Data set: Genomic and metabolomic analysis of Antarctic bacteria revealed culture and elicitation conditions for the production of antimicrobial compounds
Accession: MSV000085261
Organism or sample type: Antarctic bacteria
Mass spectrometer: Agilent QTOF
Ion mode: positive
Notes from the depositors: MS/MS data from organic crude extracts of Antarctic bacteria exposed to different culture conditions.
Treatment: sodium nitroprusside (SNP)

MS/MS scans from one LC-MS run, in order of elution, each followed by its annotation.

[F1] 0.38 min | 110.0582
53.002, 0.148 [C3HO+ loss of C3H7N]
53.040, 0.351 [C4H5+ loss of C2H3NO]
53.998, 0.607 [C2NO+ loss of C4H8]
54.042, 0.217
55.054, 0.089 [C4H7+ loss of C2HNO]
65.038, 0.433 [C5H5+ loss of CH3NO]
66.035, 0.236
67.019, 0.109 [C4H3O+ loss of C2H5N]
67.041, 1.000
68.050, 0.079 [C4H6N+ loss of C2H2O]
80.051, 0.478 [C5H6N+ loss of CH2O]
82.065, 0.112 [C5H8N+ loss of CO]
94.031, 0.154
110.058, 0.106
What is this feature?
C6H8NO+; most likely C6H7NO as [M+H]+. No structure assigned. Class: Pyridines and derivatives. (p = 0.97).
Possible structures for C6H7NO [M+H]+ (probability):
6-Methyl-3-hydroxypyridine, Cc1ccc(O)cn1 35%
none of these 65%

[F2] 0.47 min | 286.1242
53.038, 0.033
55.053, 0.021
69.034, 0.027
71.049, 0.041 [C4H7O+]
81.031, 0.038
97.027, 0.056 [C5H5O2+]
110.060, 1.000 [C6H8NO+]
111.060, 0.059
127.038, 0.039
218.930, 0.021
254.100, 0.281 [C12H16NO5+ loss of CH4O]
255.103, 0.079
256.029, 0.024
286.127, 0.384 [C13H20NO6+ (precursor)]
Annotation?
C13H20NO6+; most likely C13H19NO6 as [M+H]+. No structure assigned. (p = 0.94).
Possible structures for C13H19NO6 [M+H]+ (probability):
COC1C(CO)OC(Oc2ccc(N)cc2)C(O)C1O 5%
2-(4-aminophenoxy)-6-(methoxymethyl)oxane-3,4,5-triol, COCC1OC(Oc2ccc(N)cc2)C(O)C(O)C1O 4%
COC1C(O)C(CO)OC(Oc2ccc(N)cc2)C1O 4%
none of these 87%

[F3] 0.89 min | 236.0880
97.026, 0.183 [C3H4F3+]
104.057, 0.169
106.064, 0.203 [C7H8N+]
122.066, 0.220
134.059, 0.583
149.057, 0.220 [C7H8F3+ loss of C3H5NO2]
162.052, 0.660 [C7H7F3N+ loss of C3H6O2]
167.055, 0.363
177.075, 0.172
183.057, 0.168
190.087, 0.164
211.086, 0.163
218.080, 0.188 [C10H11F3NO+ loss of H2O]
236.091, 1.000 [C10H13F3NO2+ (precursor)]
What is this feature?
Formula only (level 4): C10H12F3NO2, [M+H]+.

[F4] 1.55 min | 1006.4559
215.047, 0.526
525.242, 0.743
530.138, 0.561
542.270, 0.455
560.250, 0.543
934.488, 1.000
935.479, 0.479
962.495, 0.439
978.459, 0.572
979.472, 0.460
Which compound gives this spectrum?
No annotation.

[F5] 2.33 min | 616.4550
57.069, 0.401 [C4H9+]
71.083, 0.272
85.102, 0.145 [C6H13+]
87.042, 0.120 [C4H7O2+]
89.058, 1.000 [C4H9O2+]
90.060, 0.175
117.091, 0.172 [C6H13O2+]
133.085, 0.596 [C6H13O3+]
177.109, 0.335
185.190, 0.117 [C12H25O+]
229.218, 0.218
265.154, 0.195
372.217, 0.160
599.427, 0.353
Identity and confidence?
C30H66NO11+; most likely C30H62O11 as [M+NH4]+. No structure assigned. Class: Organooxygen compounds. (p = 0.94).
Possible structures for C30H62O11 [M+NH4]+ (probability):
CCCCCCCCCCOCCOCCOCCOCCOCCOCCOCCOCCOCCOCCO 46%
none of these 54%

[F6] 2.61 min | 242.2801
57.034, 0.027
57.070, 0.339 [C4H9+]
71.086, 0.230 [C5H11+]
85.100, 0.073 [C6H13+]
105.070, 0.012
113.130, 0.019
226.211, 0.104
242.284, 1.000 [C16H36N+ (precursor)]
Identity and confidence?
Composition C16H36N+; not identified further. Class: Organonitrogen compounds. (p = 1.00)

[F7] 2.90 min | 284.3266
55.055, 0.054 [C4H7+]
57.070, 0.339 [C4H9+]
58.065, 0.124 [C3H8N+]
60.082, 1.000 [C3H10N+]
61.085, 0.023
71.084, 0.032
86.102, 0.027
284.327, 0.033 [C19H42N+ (precursor)]
What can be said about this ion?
C19H42N+; most likely C19H42N as [M]+. No structure assigned. Class: Organonitrogen compounds. (p = 0.99).
Possible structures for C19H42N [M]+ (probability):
cetrimonium, CCCCCCCCCCCCCCCC[N+](C)(C)C 17%
none of these 83%

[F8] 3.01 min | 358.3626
57.070, 0.867 [C4H9+]
58.066, 0.211
62.059, 0.106
70.065, 0.985
71.065, 0.123
71.085, 0.316 [C5H11+]
81.069, 0.098 [C6H9+]
85.101, 0.099 [C6H13+]
88.077, 1.000
102.090, 0.262
106.085, 0.301
146.070, 0.103
340.357, 0.127 [C22H46NO+ loss of H2O]
358.366, 0.098 [C22H48NO2+ (precursor)]
Best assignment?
Composition C22H48NO2+; not identified further. (p = 1.00)
